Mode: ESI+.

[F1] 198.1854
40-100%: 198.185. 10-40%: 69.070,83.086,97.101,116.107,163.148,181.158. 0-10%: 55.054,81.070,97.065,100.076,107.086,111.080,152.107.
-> The ion is C12H24NO+. Estimated probability 1.00. Elutes at 7.5 min.
Assigned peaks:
198.185 precursor
181.158 C12H21O+ loss of NH3
163.148 C12H19+ loss of H2O + NH3
116.107 C6H14NO+ loss of C6H10
111.080 C7H11O+ loss of C5H13N
107.086 C8H11+ loss of C4H13NO
100.076 C5H10NO+ loss of C7H14
97.101 C7H13+ loss of C5H11NO
97.065 C6H9O+ loss of C6H15N
83.086 C6H11+ loss of C6H13NO
81.070 C6H9+ loss of C6H15NO
69.070 C5H9+ loss of C7H15NO
55.054 C4H7+ loss of C8H17NO

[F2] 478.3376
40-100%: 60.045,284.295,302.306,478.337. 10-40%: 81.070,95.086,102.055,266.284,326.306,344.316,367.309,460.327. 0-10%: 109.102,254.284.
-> The ion is C24H48NO8+. Estimated probability 0.97. Elutes at 7.5 min.
Assigned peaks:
478.337 precursor
460.327 C24H46NO7+ loss of H2O
344.316 C20H42NO3+ loss of C4H6O5
326.306 C20H40NO2+ loss of C4H8O6
302.306 C18H40NO2+ loss of C6H8O6
284.295 C18H38NO+ loss of C6H10O7
266.284 C18H36N+
254.284 C17H36N+
109.102 C8H13+
102.055 C4H8NO2+
95.086 C7H11+
81.070 C6H9+
60.045 C2H6NO+

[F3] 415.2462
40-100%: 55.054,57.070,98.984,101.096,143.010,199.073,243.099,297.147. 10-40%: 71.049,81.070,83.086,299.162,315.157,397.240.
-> Likely formula C18H39O8P ([M+H]+, ion C18H40O8P+). Class: Organic phosphoric acids and derivatives. Estimated probability 0.99. Elutes at 7.5 min.
Possible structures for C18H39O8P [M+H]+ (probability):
0.07 bis(2-butoxyethyl) 2-(3-hydroxybutoxy)ethyl phosphate, CCCCOCCOP(=O)(OCCOCCCC)OCCOCCC(C)O
0.04 bis(2-butoxyethyl) 2-(4-hydroxybutoxy)ethyl phosphate, CCCCOCCOP(=O)(OCCOCCCC)OCCOCCCCO
0.89 not listed
Assigned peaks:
315.157 C12H28O7P+ loss of C6H12O
299.162 C12H28O6P+ loss of C6H12O2
297.147 C12H26O6P+ loss of C6H14O2
243.099 C8H20O6P+ loss of C10H20O2
199.073 C6H16O5P+
143.010 C2H8O5P+
101.096 C6H13O+
98.984 H4O4P+
83.086 C6H11+
81.070 C6H9+
71.049 C4H7O+
57.070 C4H9+
55.054 C4H7+

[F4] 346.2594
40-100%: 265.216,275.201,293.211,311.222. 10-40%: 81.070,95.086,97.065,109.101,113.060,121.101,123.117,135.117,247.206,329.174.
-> Likely formula C18H32O5 ([M+NH4]+, ion C18H36NO5+). Estimated probability 0.95. Elutes at 7.5 min.
Assigned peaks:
311.222 C18H31O4+ loss of H2O + NH3
293.211 C18H29O3+ loss of 2 H2O + NH3
275.201 C18H27O2+ loss of H9NO3
265.216 C17H29O2+ loss of CH7NO3
247.206 C17H27O+ loss of CH9NO4
135.117 C10H15+
123.117 C9H15+
113.060 C6H9O2+
109.101 C8H13+
97.065 C6H9O+
95.086 C7H11+
81.070 C6H9+

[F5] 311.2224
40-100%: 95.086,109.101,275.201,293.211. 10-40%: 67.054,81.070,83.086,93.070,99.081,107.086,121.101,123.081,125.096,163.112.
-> The ion is C18H31O4+. Estimated probability 1.00. Possibly an in-source product of F4. Elutes at 7.6 min.
Assigned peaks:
293.211 C18H29O3+ loss of H2O
275.201 C18H27O2+ loss of 2 H2O
163.112 C11H15O+ loss of C7H16O3
125.096 C8H13O+ loss of C10H18O3
109.101 C8H13+
107.086 C8H11+
99.081 C6H11O+
95.086 C7H11+
93.070 C7H9+
83.086 C6H11+
81.070 C6H9+
67.054 C5H7+

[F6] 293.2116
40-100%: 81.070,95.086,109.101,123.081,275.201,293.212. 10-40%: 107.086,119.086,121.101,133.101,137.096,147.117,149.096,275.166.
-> The ion is C18H29O3+. Estimated probability 1.00. Co-elutes with F5, which gives this ion as a fragment: possibly formed in the source. Elutes at 7.6 min.
Assigned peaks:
293.212 precursor
275.201 C18H27O2+ loss of H2O
149.096 C10H13O+ loss of C8H16O2
147.117 C11H15+ loss of C7H14O3
137.096 C9H13O+ loss of C9H16O2
133.101 C10H13+ loss of C8H16O3
119.086 C9H11+ loss of C9H18O3
109.101 C8H13+ loss of C10H16O3
107.086 C8H11+ loss of C10H18O3
95.086 C7H11+ loss of C11H18O3
81.070 C6H9+

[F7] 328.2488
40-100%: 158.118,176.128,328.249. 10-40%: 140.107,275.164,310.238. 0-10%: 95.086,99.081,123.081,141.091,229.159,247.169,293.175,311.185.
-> The ion is C18H34NO4+. Estimated probability 1.00. Elutes at 7.6 min.
Assigned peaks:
328.249 precursor
310.238 C18H32NO3+ loss of H2O
247.169 C16H23O2+ loss of C2H11NO2
229.159 C16H21O+ loss of C2H13NO3
176.128 C8H18NO3+ loss of C10H16O
158.118 C8H16NO2+ loss of C10H18O2
141.091 C8H13O2+ loss of C10H21NO2
140.107 C8H14NO+ loss of C10H20O3
99.081 C6H11O+
95.086 C7H11+

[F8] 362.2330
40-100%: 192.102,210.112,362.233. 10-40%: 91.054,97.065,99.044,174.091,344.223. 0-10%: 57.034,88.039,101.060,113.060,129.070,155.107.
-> The ion is C21H32NO4+. Estimated probability 0.99. Elutes at 7.6 min.
Assigned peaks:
362.233 precursor
344.223 C21H30NO3+ loss of H2O
210.112 C11H16NO3+ loss of C10H16O
192.102 C11H14NO2+ loss of C10H18O2
174.091 C11H12NO+ loss of C10H20O3
155.107 C9H15O2+
129.070 C10H9+
113.060 C6H9O2+
101.060 C5H9O2+
99.044 C5H7O2+
97.065 C6H9O+
91.054 C7H7+
88.039 C3H6NO2+
57.034 C3H5O+

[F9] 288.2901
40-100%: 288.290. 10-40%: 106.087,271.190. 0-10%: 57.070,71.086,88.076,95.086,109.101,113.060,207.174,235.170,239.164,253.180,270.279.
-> The ion is C17H38NO2+. Estimated probability 0.97. Elutes at 7.6 min.
Possible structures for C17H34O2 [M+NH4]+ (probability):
0.25 Methyl hexadecanoate, CCCCCCCCCCCCCCCC(=O)OC
0.16 FA 17:0, CCCCCCCCCCCCCCCCC(=O)O
0.59 not listed
Assigned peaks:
288.290 precursor
270.279 C17H36NO+ loss of H2O
109.101 C8H13+ loss of C9H25NO2
106.087 C4H12NO2+ loss of C13H26
95.086 C7H11+ loss of C10H27NO2
88.076 C4H10NO+
71.086 C5H11+
57.070 C4H9+

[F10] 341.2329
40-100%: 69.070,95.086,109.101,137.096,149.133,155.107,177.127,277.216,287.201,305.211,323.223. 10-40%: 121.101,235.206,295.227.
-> Likely formula C19H32O5 ([M+H]+, ion C19H33O5+). Estimated probability 0.81. Elutes at 7.7 min.
Assigned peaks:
323.223 C19H31O4+ loss of H2O
305.211 C19H29O3+ loss of 2 H2O
295.227 C18H31O3+ loss of CH2O2
287.201 C19H27O2+ loss of 3 H2O
277.216 C18H29O2+ loss of CH2O2 + H2O
235.206 C16H27O+ loss of C3H6O4
177.127 C12H17O+ loss of C7H16O4
155.107 C9H15O2+ loss of C10H18O3
149.133 C11H17+ loss of C8H16O5
137.096 C9H13O+
109.101 C8H13+
95.086 C7H11+
69.070 C5H9+

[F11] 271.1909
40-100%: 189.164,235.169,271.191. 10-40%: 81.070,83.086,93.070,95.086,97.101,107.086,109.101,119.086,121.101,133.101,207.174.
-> The ion is C15H27O4+. Estimated probability 1.00. Elutes at 7.7 min.
Assigned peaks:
271.191 precursor
235.169 C15H23O2+ loss of 2 H2O
207.174 C14H23O+ loss of CH2O2 + H2O
189.164 C14H21+ loss of CH6O4
133.101 C10H13+ loss of C5H14O4
119.086 C9H11+ loss of C6H16O4
109.101 C8H13+ loss of C7H14O4
107.086 C8H11+ loss of C7H16O4
97.101 C7H13+ loss of C8H14O4
95.086 C7H11+ loss of C8H16O4
93.070 C7H9+ loss of C8H18O4
83.086 C6H11+ loss of C9H16O4
81.070 C6H9+ loss of C9H18O4

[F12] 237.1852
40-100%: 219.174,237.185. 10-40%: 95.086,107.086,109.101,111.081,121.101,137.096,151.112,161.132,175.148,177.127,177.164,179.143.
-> The ion is C15H25O2+. Estimated probability 1.00. Elutes at 7.7 min.
Assigned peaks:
237.185 precursor
219.174 C15H23O+ loss of H2O
179.143 C12H19O+ loss of C3H6O
177.164 C13H21+ loss of C2H4O2
177.127 C12H17O+ loss of C3H8O
175.148 C13H19+ loss of C2H6O2
161.132 C12H17+ loss of C3H8O2
151.112 C10H15O+ loss of C5H10O
137.096 C9H13O+ loss of C6H12O
111.081 C7H11O+ loss of C8H14O
109.101 C8H13+ loss of C7H12O2
107.086 C8H11+ loss of C7H14O2
95.086 C7H11+ loss of C8H14O2

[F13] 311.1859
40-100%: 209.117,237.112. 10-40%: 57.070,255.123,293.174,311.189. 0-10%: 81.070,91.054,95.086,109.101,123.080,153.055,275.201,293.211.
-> The ion is C17H27O5+. Estimated probability 0.99. Elutes at 7.7 min.
Assigned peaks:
311.189 precursor
293.174 C17H25O4+ loss of H2O
255.123 C13H19O5+ loss of C4H8
237.112 C13H17O4+ loss of C4H10O
209.117 C12H17O3+ loss of C5H10O2
153.055 C8H9O3+ loss of C9H18O2
109.101 C8H13+
95.086 C7H11+
91.054 C7H7+
81.070 C6H9+
57.070 C4H9+

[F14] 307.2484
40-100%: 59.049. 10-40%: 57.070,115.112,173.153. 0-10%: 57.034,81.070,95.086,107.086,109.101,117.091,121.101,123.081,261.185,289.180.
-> Likely formula C16H34O5 ([M+H]+, ion C16H35O5+). Estimated probability 0.96. Elutes at 7.7 min.
Possible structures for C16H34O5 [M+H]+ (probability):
0.30 CCCCOCC(C)OCC(C)OCC(C)OCC(C)O
0.24 3-[3-[3-(3-butoxypropoxy)propoxy]propoxy]propan-1-ol, CCCCOCCCOCCCOCCCOCCCO
0.05 2-[2-[2-(2-butoxypropoxy)propoxy]propoxy]propan-1-ol, CCCCOC(C)COC(C)COC(C)COC(C)CO
0.41 not listed
Assigned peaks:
173.153 C10H21O2+ loss of C6H14O3
117.091 C6H13O2+ loss of C10H22O3
115.112 C7H15O+ loss of C9H20O4
59.049 C3H7O+
57.070 C4H9+

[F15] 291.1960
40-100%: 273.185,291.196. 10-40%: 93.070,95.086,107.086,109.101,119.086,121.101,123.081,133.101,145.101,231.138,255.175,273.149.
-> The ion is C18H27O3+. Estimated probability 0.99. Elutes at 7.8 min.
Assigned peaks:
291.196 precursor
273.185 C18H25O2+ loss of H2O
255.175 C18H23O+ loss of 2 H2O
231.138 C15H19O2+ loss of C3H8O
145.101 C11H13+ loss of C7H14O3
133.101 C10H13+ loss of C8H14O3
119.086 C9H11+ loss of C9H16O3
109.101 C8H13+ loss of C10H14O3
107.086 C8H11+ loss of C10H16O3
95.086 C7H11+ loss of C11H16O3
93.070 C7H9+ loss of C11H18O3

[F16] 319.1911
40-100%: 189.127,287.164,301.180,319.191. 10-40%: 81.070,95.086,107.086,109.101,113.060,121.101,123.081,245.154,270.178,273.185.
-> The ion is C19H27O4+. Estimated probability 0.99. Elutes at 7.8 min.
Assigned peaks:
319.191 precursor
301.180 C19H25O3+ loss of H2O
287.164 C18H23O3+ loss of CH4O
273.185 C18H25O2+ loss of CH2O2
245.154 C16H21O2+ loss of C3H6O2
189.127 C13H17O+ loss of C6H10O3
113.060 C6H9O2+
109.101 C8H13+
107.086 C8H11+
95.086 C7H11+
81.070 C6H9+

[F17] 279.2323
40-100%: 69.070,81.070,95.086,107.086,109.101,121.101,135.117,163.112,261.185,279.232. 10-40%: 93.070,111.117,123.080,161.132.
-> The ion is C18H31O2+. Estimated probability 1.00. Elutes at 7.8 min.
Assigned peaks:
279.232 precursor
163.112 C11H15O+ loss of C7H16O
161.132 C12H17+ loss of C6H14O2
135.117 C10H15+ loss of C8H16O2
111.117 C8H15+ loss of C10H16O2
109.101 C8H13+ loss of C10H18O2
107.086 C8H11+ loss of C10H20O2
95.086 C7H11+ loss of C11H20O2
93.070 C7H9+ loss of C11H22O2
81.070 C6H9+ loss of C12H22O2
69.070 C5H9+

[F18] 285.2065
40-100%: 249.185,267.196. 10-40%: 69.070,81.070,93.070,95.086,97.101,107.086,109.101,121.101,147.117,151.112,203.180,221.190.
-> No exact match. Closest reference: Nephromopsic acid, CCCCCCCCCCCCCC1OC(=O)C(C)C1C(=O)O ([M+H]+ 327.2530), shifted by -42.0470 (-C3H6). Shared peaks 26, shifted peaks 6. Formula C16H28O4, [M+H]+. The scaffold is a hypothesis. Elutes at 7.9 min.
Assigned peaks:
267.196 C16H27O3+ loss of H2O
249.185 C16H25O2+ loss of 2 H2O
221.190 C15H25O+ loss of CH2O2 + H2O
203.180 C15H23+ loss of CH6O4
147.117 C11H15+ loss of C5H14O4
109.101 C8H13+ loss of C8H16O4
107.086 C8H11+ loss of C8H18O4
97.101 C7H13+ loss of C9H16O4
95.086 C7H11+ loss of C9H18O4
93.070 C7H9+ loss of C9H20O4
81.070 C6H9+
69.070 C5H9+

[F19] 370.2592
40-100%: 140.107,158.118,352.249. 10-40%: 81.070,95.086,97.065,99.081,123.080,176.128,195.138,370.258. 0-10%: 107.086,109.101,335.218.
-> The ion is C20H36NO5+. Estimated probability 1.00. Elutes at 7.9 min.
Assigned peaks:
370.258 precursor
352.249 C20H34NO4+ loss of H2O
195.138 C12H19O2+ loss of C8H17NO3
176.128 C8H18NO3+ loss of C12H18O2
158.118 C8H16NO2+
140.107 C8H14NO+
109.101 C8H13+
107.086 C8H11+
99.081 C6H11O+
97.065 C6H9O+
95.086 C7H11+
81.070 C6H9+

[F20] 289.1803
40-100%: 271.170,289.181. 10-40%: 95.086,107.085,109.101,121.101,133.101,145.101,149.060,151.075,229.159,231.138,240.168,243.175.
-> The ion is C18H25O3+. Estimated probability 0.99. Elutes at 7.9 min.
Assigned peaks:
289.181 precursor
271.170 C18H23O2+ loss of H2O
243.175 C17H23O+ loss of CH2O2
231.138 C15H19O2+ loss of C3H6O
229.159 C16H21O+ loss of C2H4O2
151.075 C9H11O2+ loss of C9H14O
149.060 C9H9O2+ loss of C9H16O
145.101 C11H13+ loss of C7H12O3
133.101 C10H13+ loss of C8H12O3
109.101 C8H13+ loss of C10H12O3
107.085 C8H11+ loss of C10H14O3
95.086 C7H11+ loss of C11H14O3

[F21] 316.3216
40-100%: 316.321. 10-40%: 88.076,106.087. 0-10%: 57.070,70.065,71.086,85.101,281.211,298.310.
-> The ion is C19H42NO2+. Estimated probability 1.00. Elutes at 7.9 min.
Assigned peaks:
316.321 precursor
85.101 C6H13+
71.086 C5H11+
57.070 C4H9+

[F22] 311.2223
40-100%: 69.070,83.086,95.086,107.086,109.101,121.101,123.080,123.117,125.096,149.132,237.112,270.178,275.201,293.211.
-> The ion is C18H31O4+. Estimated probability 0.99. Elutes at 7.9 min.
Assigned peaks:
293.211 C18H29O3+ loss of H2O
275.201 C18H27O2+ loss of 2 H2O
149.132 C11H17+ loss of C7H14O4
125.096 C8H13O+ loss of C10H18O3
123.117 C9H15+ loss of C9H16O4
109.101 C8H13+
107.086 C8H11+
95.086 C7H11+
83.086 C6H11+
69.070 C5H9+

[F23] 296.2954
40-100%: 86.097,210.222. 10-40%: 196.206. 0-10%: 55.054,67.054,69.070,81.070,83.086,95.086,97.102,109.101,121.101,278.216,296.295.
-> Likely formula C19H37NO ([M+H]+, ion C19H38NO+). Estimated probability 0.77. Elutes at 8.0 min.
Assigned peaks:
296.295 precursor
210.222 C14H28N+ loss of C5H10O
196.206 C13H26N+ loss of C6H12O
95.086 C7H11+
86.097 C5H12N+
81.070 C6H9+
69.070 C5H9+

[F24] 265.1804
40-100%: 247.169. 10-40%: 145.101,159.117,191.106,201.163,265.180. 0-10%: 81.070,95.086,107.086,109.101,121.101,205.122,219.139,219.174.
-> Likely formula C16H24O3 ([M+H]+, ion C16H25O3+). Estimated probability 0.88. Elutes at 8.0 min.
Assigned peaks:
265.180 precursor
247.169 C16H23O2+ loss of H2O
219.174 C15H23O+ loss of CH2O2
219.139 C14H19O2+ loss of C2H6O
205.122 C13H17O2+ loss of C3H8O
201.163 C15H21+ loss of CH2O2 + H2O
191.106 C12H15O2+ loss of C4H10O
159.117 C12H15+ loss of C4H10O3
145.101 C11H13+ loss of C5H12O3
109.101 C8H13+ loss of C8H12O3
107.086 C8H11+ loss of C8H14O3
95.086 C7H11+ loss of C9H14O3
81.070 C6H9+ loss of C10H16O3

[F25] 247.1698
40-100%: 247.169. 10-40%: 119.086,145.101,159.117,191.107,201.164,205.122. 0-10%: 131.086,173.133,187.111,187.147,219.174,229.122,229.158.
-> The ion is C16H23O2+. Estimated probability 1.00. Elutes at 8.0 min.
Assigned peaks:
247.169 precursor
229.158 C16H21O+ loss of H2O
219.174 C15H23O+ loss of CO
205.122 C13H17O2+ loss of C3H6
201.164 C15H21+ loss of CH2O2
191.107 C12H15O2+ loss of C4H8
187.111 C13H15O+ loss of C3H8O
173.133 C13H17+ loss of C3H6O2
159.117 C12H15+ loss of C4H8O2
145.101 C11H13+ loss of C5H10O2
131.086 C10H11+ loss of C6H12O2
119.086 C9H11+ loss of C7H12O2

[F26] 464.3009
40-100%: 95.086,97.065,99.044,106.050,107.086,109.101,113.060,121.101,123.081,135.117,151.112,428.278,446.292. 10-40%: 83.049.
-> Ion formula probably C26H42NO6+. Estimated probability 0.79. Elutes at 8.0 min.
Assigned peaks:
446.292 C26H40NO5+ loss of H2O
428.278 C26H38NO4+ loss of 2 H2O
151.112 C10H15O+
135.117 C10H15+
113.060 C6H9O2+
109.101 C8H13+
107.086 C8H11+
106.050 C3H8NO3+
99.044 C5H7O2+
97.065 C6H9O+
95.086 C7H11+
83.049 C5H7O+

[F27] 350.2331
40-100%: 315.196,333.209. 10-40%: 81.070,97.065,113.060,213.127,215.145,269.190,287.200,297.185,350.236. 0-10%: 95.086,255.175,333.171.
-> Likely formula C20H28O4 ([M+NH4]+, ion C20H32NO4+). Estimated probability 0.95. Elutes at 8.0 min.
Assigned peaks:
350.236 precursor
315.196 C20H27O3+ loss of H2O + NH3
297.185 C20H25O2+ loss of 2 H2O + NH3
287.200 C19H27O2+ loss of CH5NO2
269.190 C19H25O+ loss of CH7NO3
255.175 C18H23O+ loss of C2H9NO3
113.060 C6H9O2+
97.065 C6H9O+
95.086 C7H11+
81.070 C6H9+

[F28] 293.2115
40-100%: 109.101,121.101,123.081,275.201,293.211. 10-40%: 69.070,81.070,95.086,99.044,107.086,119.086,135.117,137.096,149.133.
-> The ion is C18H29O3+. Estimated probability 1.00. Elutes at 8.0 min.
Assigned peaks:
293.211 precursor
275.201 C18H27O2+ loss of H2O
149.133 C11H17+ loss of C7H12O3
137.096 C9H13O+ loss of C9H16O2
135.117 C10H15+ loss of C8H14O3
119.086 C9H11+ loss of C9H18O3
109.101 C8H13+ loss of C10H16O3
107.086 C8H11+ loss of C10H18O3
99.044 C5H7O2+ loss of C13H22O
95.086 C7H11+ loss of C11H18O3
81.070 C6H9+
69.070 C5H9+

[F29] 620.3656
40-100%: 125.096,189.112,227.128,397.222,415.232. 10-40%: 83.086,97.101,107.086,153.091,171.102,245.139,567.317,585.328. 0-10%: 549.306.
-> Ion formula probably C30H54NO12+. Elutes at 8.0 min.
Assigned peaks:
585.328 C30H49O11+ loss of H2O + NH3
567.317 C30H47O10+ loss of 2 H2O + NH3
549.306 C30H45O9+ loss of H9NO3
415.232 C21H35O8+
397.222 C21H33O7+
245.139 C12H21O5+
227.128 C12H19O4+
189.112 C9H17O4+
171.102 C9H15O3+
153.091 C9H13O2+
125.096 C8H13O+
107.086 C8H11+
97.101 C7H13+
83.086 C6H11+

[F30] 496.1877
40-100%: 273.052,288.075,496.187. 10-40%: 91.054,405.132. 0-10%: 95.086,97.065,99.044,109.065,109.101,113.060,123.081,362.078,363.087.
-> Unknown. Elutes at 8.0 min.

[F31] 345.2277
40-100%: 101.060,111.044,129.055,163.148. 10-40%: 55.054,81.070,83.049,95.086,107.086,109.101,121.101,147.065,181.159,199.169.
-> Likely formula C18H32O6 ([M+H]+, ion C18H33O6+). Estimated probability 0.96. Elutes at 8.1 min.
Possible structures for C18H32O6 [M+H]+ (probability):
0.12 O=C(O)CCCCCCCCCCCOC(=O)CCCCC(=O)O (in silico)
0.88 not listed
Assigned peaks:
199.169 C12H23O2+ loss of C6H10O4
181.159 C12H21O+ loss of C6H12O5
163.148 C12H19+ loss of C6H14O6
147.065 C6H11O4+ loss of C12H22O2
129.055 C6H9O3+
111.044 C6H7O2+
109.101 C8H13+
107.086 C8H11+
101.060 C5H9O2+
95.086 C7H11+
83.049 C5H7O+
81.070 C6H9+
55.054 C4H7+

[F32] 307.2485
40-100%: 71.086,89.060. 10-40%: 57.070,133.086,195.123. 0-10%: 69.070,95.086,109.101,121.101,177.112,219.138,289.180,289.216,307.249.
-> The ion is C16H35O5+. Estimated probability 1.00. Elutes at 8.1 min.
Assigned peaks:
307.249 precursor
195.123 C8H19O5+ loss of C8H16
177.112 C8H17O4+ loss of C8H18O
133.086 C6H13O3+ loss of C10H22O2
109.101 C8H13+ loss of C8H22O5
95.086 C7H11+
89.060 C4H9O2+
71.086 C5H11+
69.070 C5H9+
57.070 C4H9+

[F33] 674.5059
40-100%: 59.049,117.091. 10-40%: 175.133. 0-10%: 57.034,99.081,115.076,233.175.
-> PPG (11), CC(O)COC(C)COC(C)COC(C)COC(C)COC(C)COC(C)COC(C)COC(C)COC(C)COC(C)CO; C33H68O12, [M+NH4]+. No standard was run. Class: Organooxygen compounds. Estimated probability 0.94. Elutes at 8.1 min.
Possible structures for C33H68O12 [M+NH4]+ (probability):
0.94 PPG (11), CC(O)COC(C)COC(C)COC(C)COC(C)COC(C)COC(C)COC(C)COC(C)COC(C)COC(C)CO
0.06 not listed
Assigned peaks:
233.175 C12H25O4+
175.133 C9H19O3+
117.091 C6H13O2+
115.076 C6H11O2+
59.049 C3H7O+
57.034 C3H5O+

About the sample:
Source given for the study: environmental samples
MS platform: Q Exactive
Preparation in this study: Seawater (200 L) filtered, acidified, solid phase extracted (PPL), eluted; analysed by LC-MS/MS in positive mode, data-dependent acquisition, Q Exactive.
Method: positive mode, MS2 DDA, Q Exactive
Material: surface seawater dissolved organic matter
Setting: pier surface seawater
Extract: solid phase extraction (PPL)
Project: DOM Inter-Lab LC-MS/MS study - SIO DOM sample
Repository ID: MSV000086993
